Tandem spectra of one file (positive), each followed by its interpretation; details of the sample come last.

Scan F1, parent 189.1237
dominant, > 50 % | 86.0965 [C5H12N+]	132.1022 [C6H14NO2+ loss of C2H3NO]	143.1182 [C7H15N2O+ loss of CH2O2]
major, 20–50 % | 75.0556 [C2H7N2O+]
minor, 5–20 % | 144.1215
trace, ≤ 5 % | 69.0702 [C5H9+]	87.0999	114.0374	129.0550	133.1057	189.1235 [precursor]
Interpretation: Ion C8H17N2O3+, likely [M+H]+ of C8H16N2O3; structure open. Eluted at 0.5 min.
Chance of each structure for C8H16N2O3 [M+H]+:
  Gly-Ile, CCC(C)C(NC(=O)CN)C(=O)O: 8%
  Gly-Leu, CC(C)CC(NC(=O)CN)C(=O)O: 8%
  none of these: 84%

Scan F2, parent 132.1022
dominant, > 50 % | 86.0965 [C5H12N+ loss of CH2O2]
major, 20–50 % | 72.9374	113.9639
minor, 5–20 % | 87.0999	90.9477	122.0194	125.0029
trace, ≤ 5 % | 69.0702 [C5H9+ loss of CH5NO2]	70.0653	72.0811	88.0758	90.9033	97.0077	99.0034	106.9920	114.0914 [C6H12NO+ loss of H2O]
Interpretation: Ion C6H14NO2+, likely [M+H]+ of C6H13NO2; structure open. Eluted at 1.4 min.
Chance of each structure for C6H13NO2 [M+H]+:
  Leucine, CC(C)CC(N)C(=O)O: 29%
  Isoleucine, CCC(C)C(N)C(=O)O: 12%
  Norleucine, CCCCC(N)C(=O)O: 5%
  none of these: 54%

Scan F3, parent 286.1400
dominant, > 50 % | 86.0965 [C5H12N+]
major, 20–50 % | 132.1022 [C6H14NO2+]	155.0453 [C6H7N2O3+]
minor, 5–20 % | 85.0398 [C3H5N2O+]	87.0998
trace, ≤ 5 % | 70.0654	113.0346 [C4H5N2O2+]	116.0707	156.0491	167.9357	176.0258	182.8862	206.9997	240.1344	241.1382	268.1294
Interpretation: Ion C12H20N3O5+, likely [M+H]+ of C12H19N3O5; structure open. Eluted at 1.7 min.
Chance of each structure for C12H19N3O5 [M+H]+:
  CC(C)CC(NC(=O)CCC1NC(=O)NC1=O)C(=O)O: 26%
  none of these: 74%

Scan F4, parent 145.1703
dominant, > 50 % | 100.1122 [C6H14N+ loss of C2H7N]
major, 20–50 % | 72.0811 [C4H10N+ loss of C4H11N]	84.9598	122.0195
minor, 5–20 % | 58.0656 [C3H8N+ loss of C5H13N]	100.0758	101.1156	118.0653	118.9676	121.9665	128.0195
trace, ≤ 5 % | 55.0548 [C4H7+ loss of C4H14N2]	62.9295	81.0700	83.0493	84.0809	85.0287	86.0602	86.9559	99.0442	102.0916	102.9704	118.0351	123.9646	127.0758	128.1436	129.1390	130.0867
Interpretation: Ion C8H21N2+, likely [M+H]+ of C8H20N2; structure open. Class: Organonitrogen compounds. Eluted at 1.1 min.

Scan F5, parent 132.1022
dominant, > 50 % | 86.0965 [C5H12N+ loss of CH2O2]
major, 20–50 % | 72.9374
minor, 5–20 % | 90.9033	90.9478	113.9639	122.0195
trace, ≤ 5 % | 69.0702	72.0811	87.0441	87.0998	97.0075	99.0033	106.9920	114.0916	125.0028	132.1024 [precursor]
Interpretation: Ion C6H14NO2+, likely [M+H]+ of C6H13NO2; structure open. Eluted at 1.0 min.
Chance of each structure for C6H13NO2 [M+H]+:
  Leucine, CC(C)CC(N)C(=O)O: 29%
  Isoleucine, CCC(C)C(N)C(=O)O: 12%
  Norleucine, CCCCC(N)C(=O)O: 5%
  none of these: 54%

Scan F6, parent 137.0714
dominant, > 50 % | 137.0714 [precursor]
major, 20–50 % | 95.0605 [C5H7N2+ loss of C2H2O]	96.0443 [C5H6NO+ loss of C2H3N]	128.9512
minor, 5–20 % | 55.9349	81.0700 [C6H9+ loss of CN2O]	82.0653 [C5H8N+ loss of C2HNO]	91.0542	92.0495 [C6H6N+ loss of CH3NO]	93.0700	109.0763 [C6H9N2+ loss of CO]	109.1012	110.0603 [C6H8NO+ loss of HCN]	110.0965	111.0556 [C5H7N2O+ loss of C2H2]	113.9639	120.0443 [C7H6NO+ loss of NH3]	121.0654
trace, ≤ 5 % | 72.9373	97.0941	109.0649	109.1217	114.9711
Interpretation: The ion is C7H9N2O+. Eluted at 0.7 min.

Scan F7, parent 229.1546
dominant, > 50 % | 86.0965 [C5H12N+]	116.0708 [C5H10NO2+]
major, 20–50 % | 141.1026 [C7H13N2O+ loss of C4H8O2]	211.1078
minor, 5–20 % | 70.0656 [C4H8N+]	85.0399 [C3H5N2O+]	111.0444 [C6H7O2+]	113.0348 [C4H5N2O2+]	169.0976 [C8H13N2O2+ loss of C3H8O]	212.1123	229.1552 [precursor]
trace, ≤ 5 % | 50.0807	50.9108	84.9598	99.0748	111.0813 [C7H11O+]	115.1443	117.0741	185.9588	220.9076
Interpretation: Ion C11H21N2O3+, likely [M+H]+ of C11H20N2O3; structure open. Class: Carboxylic acids and derivatives. Eluted at 1.3 min.
Chance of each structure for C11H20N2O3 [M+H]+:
  Leucylproline, CC(C)CC(N)C(=O)N1CCCC1C(=O)O: 30%
  H-Ile-Pro-OH, CCC(C)C(N)C(=O)N1CCCC1C(=O)O: 15%
  none of these: 55%

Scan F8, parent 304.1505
dominant, > 50 % | 86.0966 [C5H12N+]	100.0758 [C5H10NO+]	127.0506 [C5H7N2O2+]	132.1022 [C6H14NO2+]
major, 20–50 % | 90.9767	146.0815 [C6H12NO3+]	173.0563 [C6H9N2O4+]
minor, 5–20 % | 84.0810 [C5H10N+]	101.0714 [C4H9N2O+]	121.8888	143.0707 [C7H11O3+]	145.0612 [C5H9N2O3+]	157.1331 [C8H17N2O+]	164.1902	165.0626	173.0928 [C7H13N2O3+]	186.7952	230.2659	247.1291 [C10H19N2O5+ loss of C2H3NO]	259.1658	266.8380	272.0168	286.1765
Interpretation: Ion C12H22N3O6+, likely [M+H]+ of C12H21N3O6; structure open. Eluted at 1.1 min.
Chance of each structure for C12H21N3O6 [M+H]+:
  Gly-Asp-Ile, CCC(C)C(NC(=O)C(CC(=O)O)NC(=O)CN)C(=O)O: 8%
  Gly-Asp-Leu, CC(C)CC(NC(=O)C(CC(=O)O)NC(=O)CN)C(=O)O: 6%
  none of these: 86%

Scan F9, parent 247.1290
dominant, > 50 % | 86.0965 [C5H12N+]	201.1239 [C9H17N2O3+ loss of CH2O2]
major, 20–50 % | 70.0291 [C3H4NO+]	132.1023 [C6H14NO2+]
minor, 5–20 % | 74.0239 [C2H4NO2+]	87.0999	88.0394 [C3H6NO2+]	155.1181 [C8H15N2O+ loss of C2H4O4]	202.1275	247.1290 [precursor]
trace, ≤ 5 % | 133.1056	183.1129	184.0970	212.0920	224.9276	229.1185
Interpretation: Ion C10H19N2O5+, likely [M+H]+ of C10H18N2O5; structure open. Eluted at 0.7 min.
Chance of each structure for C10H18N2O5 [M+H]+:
  beta-Aspartylleucine, CC(C)CC(NC(=O)CC(N)C(=O)O)C(=O)O: 43%
  Asp-Ile, CCC(C)C(NC(=O)C(N)CC(=O)O)C(=O)O: 3%
  none of these: 54%

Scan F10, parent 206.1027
dominant, > 50 % | 125.0600 [C7H9O2+ loss of CH7NO3]	143.0705 [C7H11O3+ loss of CH5NO2]
major, 20–50 % | 103.0390 [C4H7O3+]	111.0442 [C6H7O2+ loss of C2H9NO3]	161.0811 [C7H13O4+ loss of CH3NO]	171.0653 [C8H11O4+ loss of H2O + NH3]	184.9697	189.0759 [C8H13O5+ loss of NH3]
minor, 5–20 % | 55.0548 [C4H7+]	68.9179	83.0493 [C5H7O+]	84.9597	97.0649 [C6H9O+]	101.0598 [C5H9O2+]	109.0650 [C7H9O+ loss of CH7NO4]	116.0530	116.9614	135.0445 [C8H7O2+ loss of H9NO3]	144.0741	153.0544 [C8H9O3+ loss of 2 H2O + NH3]	206.1021 [precursor]
trace, ≤ 5 % | 53.9006
Interpretation: Ion C8H16NO5+, likely [M+NH4]+ of C8H12O5; structure open. Eluted at 0.9 min.

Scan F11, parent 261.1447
dominant, > 50 % | 86.0965 [C5H12N+]	132.1023 [C6H14NO2+]
major, 20–50 % | 84.0445 [C4H6NO+]
minor, 5–20 % | 87.0999	102.0552 [C4H8NO2+]	130.0502 [C5H8NO3+]	164.9302	198.1131 [C10H16NO3+ loss of CH5NO2]	244.1192 [C11H18NO5+ loss of NH3]	261.1449 [precursor]
trace, ≤ 5 % | 66.8849	74.0966	84.9597	103.8688	123.0437	123.0809	133.1057	136.9669	170.1176 [C9H16NO2+ loss of C2H5NO3]	197.1583
Interpretation: [M+H]+, C11H20N2O5, CC(C)CC(NC(=O)CCC(N)C(=O)O)C(=O)O, gamma-Glutamylleucine [level 2] Regioisomers cannot be ruled out by MS2. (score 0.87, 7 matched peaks). Eluted at 0.9 min.

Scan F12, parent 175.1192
dominant, > 50 % | 60.0561	70.0654 [C4H8N+]	97.0649	99.0441	116.0708 [C5H10NO2+ loss of CH5N3]	175.1190 [precursor]
major, 20–50 % | 71.0494 [C4H7O+]	106.9920	111.0805	125.0027	128.9510	158.0924 [C6H12N3O2+ loss of NH3]
minor, 5–20 % | 55.9349	72.0811 [C4H10N+]	85.0285 [C4H5O2+ loss of C2H10N4]	87.0441 [C4H7O2+ loss of C2H8N4]	92.9002	97.0077	112.0872 [C5H10N3+ loss of CH5NO2]	130.0977 [C5H12N3O+ loss of CH3NO]	133.9271	135.9456	139.0757	146.9616	151.9374	153.9561	158.0029	158.9614
Interpretation: Ion C6H15N4O2+, likely [M+H]+ of C6H14N4O2; structure open. Eluted at 0.6 min.
Chance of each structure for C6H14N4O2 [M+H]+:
  Arginine, NC(N)=NCCCC(N)C(=O)O: 19%
  none of these: 81%

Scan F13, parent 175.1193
dominant, > 50 % | 60.0561	70.0654 [C4H8N+]	116.0708 [C5H10NO2+ loss of CH5N3]	175.1192 [precursor]
major, 20–50 % | 60.0812	130.0978 [C5H12N3O+ loss of CH3NO]	158.0924 [C6H12N3O2+ loss of NH3]
minor, 5–20 % | 58.0656	69.0702	72.0811 [C4H10N+]	92.9004	97.0649	106.9921	112.0760	112.0871 [C5H10N3+ loss of CH5NO2]	117.0740	125.0029	128.9511	133.9266	146.9615	151.9374	157.1084 [C6H13N4O+ loss of H2O]	158.0817	160.0757
trace, ≤ 5 % | 59.0734	71.0688	87.0442	118.0865
Interpretation: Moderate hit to Arginine, N=C(N)NCCCC(N)C(=O)O; C6H14N4O2 as [M+H]+. The formula is firmer than the structure. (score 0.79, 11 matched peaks). Eluted at 0.4 min.

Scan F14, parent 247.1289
dominant, > 50 % | 86.0965 [C5H12N+]	201.1238 [C9H17N2O3+ loss of CH2O2]
major, 20–50 % | 70.0291 [C3H4NO+]	132.1022 [C6H14NO2+]
minor, 5–20 % | 74.0239 [C2H4NO2+]	88.0394 [C3H6NO2+]	155.1181 [C8H15N2O+ loss of C2H4O4]	166.0864 [C9H12NO2+ loss of CH7NO3]	202.1270	212.0921 [C10H14NO4+ loss of H2O + NH3]	224.9275	247.1289 [precursor]
trace, ≤ 5 % | 69.0701	87.0999	91.8895	124.0872	133.1055	141.1025	184.0977 [C9H14NO3+ loss of CH5NO2]	229.1185
Interpretation: Ion C10H19N2O5+, likely [M+H]+ of C10H18N2O5; structure open. Eluted at 0.9 min.
Chance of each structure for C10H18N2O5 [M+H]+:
  beta-Aspartylleucine, CC(C)CC(NC(=O)CC(N)C(=O)O)C(=O)O: 43%
  Asp-Ile, CCC(C)C(NC(=O)C(N)CC(=O)O)C(=O)O: 3%
  none of these: 54%

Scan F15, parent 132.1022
dominant, > 50 % | 86.0965 [C5H12N+ loss of CH2O2]
major, 20–50 % | 72.9374	113.9639
minor, 5–20 % | 69.0703 [C5H9+ loss of CH5NO2]	87.1000	90.9035	90.9477	106.9923	122.0195	125.0031
trace, ≤ 5 % | 72.0811	88.0758	92.9003	97.0075	99.0035	132.1025 [precursor]
Interpretation: Ion C6H14NO2+, likely [M+H]+ of C6H13NO2; structure open. Eluted at 1.5 min.
Chance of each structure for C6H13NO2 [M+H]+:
  Leucine, CC(C)CC(N)C(=O)O: 29%
  Isoleucine, CCC(C)C(N)C(=O)O: 12%
  Norleucine, CCCCC(N)C(=O)O: 5%
  none of these: 54%

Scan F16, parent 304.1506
dominant, > 50 % | 86.0966 [C5H12N+]	132.1022 [C6H14NO2+]
major, 20–50 % | 127.0505 [C5H7N2O2+]	143.1184 [C7H15N2O+]	145.0613 [C5H9N2O3+]	173.0556 [C6H9N2O4+]	240.1342 [C11H18N3O3+ loss of CH2O2 + H2O]
minor, 5–20 % | 70.0291 [C3H4NO+]	72.0811 [C4H10N+]	84.0447 [C4H6NO+]	84.0809 [C5H10N+]	87.0999	90.9768	100.0394 [C4H6NO2+]	130.0660 [C9H8N+]	130.0864 [C6H12NO2+]	132.0811 [C9H10N+]	159.0918 [C10H11N2+]	159.1129 [C7H15N2O2+]	172.0719 [C6H10N3O3+]	188.0818 [C10H10N3O+]	189.1236 [C8H17N2O3+]	201.1236 [C9H17N2O3+]	253.8816	289.1183
trace, ≤ 5 % | 56.0010	60.0449 [C2H6NO+]
Interpretation: Ion C12H22N3O6+, likely [M+H]+ of C12H21N3O6; structure open. Eluted at 0.8 min.
Chance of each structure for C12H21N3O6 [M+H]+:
  Asp-Gly-Ile, CCC(C)C(NC(=O)CNC(=O)C(N)CC(=O)O)C(=O)O: 12%
  Asp-Gly-Leu, CC(C)CC(NC(=O)CNC(=O)C(N)CC(=O)O)C(=O)O: 5%
  Gly-Asp-Ile, CCC(C)C(NC(=O)C(CC(=O)O)NC(=O)CN)C(=O)O: 3%
  none of these: 80%

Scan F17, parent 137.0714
dominant, > 50 % | 95.0605 [C5H7N2+ loss of C2H2O]	137.0714 [precursor]
major, 20–50 % | 128.9511
minor, 5–20 % | 55.9350	67.0546 [C5H7+ loss of C2H2N2O]	72.9375	81.0702 [C6H9+ loss of CN2O]	82.0654 [C5H8N+ loss of C2HNO]	91.0544	95.0493 [C6H7O+ loss of CH2N2]	95.0857	96.0446 [C5H6NO+ loss of C2H3N]	109.0650	109.0765 [C6H9N2+ loss of CO]	110.0605 [C6H8NO+ loss of HCN]	111.0559 [C5H7N2O+ loss of C2H2]	113.9641	114.9713	117.8717	117.9952	120.0818
trace, ≤ 5 % | 120.0446 [C7H6NO+ loss of NH3]
Interpretation: The ion is C7H9N2O+. Eluted at 1.2 min.

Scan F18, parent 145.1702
dominant, > 50 % | 100.1121 [C6H14N+ loss of C2H7N]	122.0194
minor, 5–20 % | 72.0811 [C4H10N+ loss of C4H11N]	84.9599	99.0442	100.0758	101.1156	118.9676	121.9662	128.0196
trace, ≤ 5 % | 55.0548	58.0656	62.9295	71.0496	81.0337	83.0493	84.0810	85.0284	103.9556	112.1123	115.1185	118.0351	118.0653	123.9651	127.0389	128.1435	130.0865	145.1704 [precursor]
Interpretation: Ion C8H21N2+, likely [M+H]+ of C8H20N2; structure open. Eluted at 1.3 min.

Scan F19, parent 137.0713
dominant, > 50 % | 137.0714 [precursor]
major, 20–50 % | 95.0604 [C5H7N2+ loss of C2H2O]
minor, 5–20 % | 55.9350	81.0702 [C6H9+ loss of CN2O]	82.0654 [C5H8N+ loss of C2HNO]	91.0543	94.9123	95.0856	96.0444 [C5H6NO+ loss of C2H3N]	110.0603 [C6H8NO+ loss of HCN]	111.0554 [C5H7N2O+ loss of C2H2]	113.9637	121.0648	121.9527	128.9510
trace, ≤ 5 % | 66.0804	71.8863	72.9375	108.8509	109.0650	120.0810
Interpretation: The ion is C7H9N2O+. Eluted at 1.6 min.

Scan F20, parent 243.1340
dominant, > 50 % | 84.0445 [C4H6NO+]	86.0965 [C5H12N+]	132.1023 [C6H14NO2+]	197.1291 [C10H17N2O2+ loss of CH2O2]
minor, 5–20 % | 70.0655 [C4H8N+]	71.0967	84.0809 [C5H10N+]	85.0479	95.0855 [C7H11+]	129.0660 [C5H9N2O2+]	141.0661 [C6H9N2O2+]	243.1339 [precursor]
trace, ≤ 5 % | 50.9054	58.0273	65.8874	68.0121	72.0811 [C4H10N+]
Interpretation: The ion is C11H19N2O4+. Eluted at 0.7 min.

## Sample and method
Organism or sample type: Mus musculus
MS platform: Q Exactive
Study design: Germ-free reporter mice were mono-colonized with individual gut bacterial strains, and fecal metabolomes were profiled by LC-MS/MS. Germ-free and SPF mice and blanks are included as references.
Run details: material: feces; treatment: mono-colonized with Fusobacterium mortiforum
Title: Mono-Colonized GF Reporter Mice
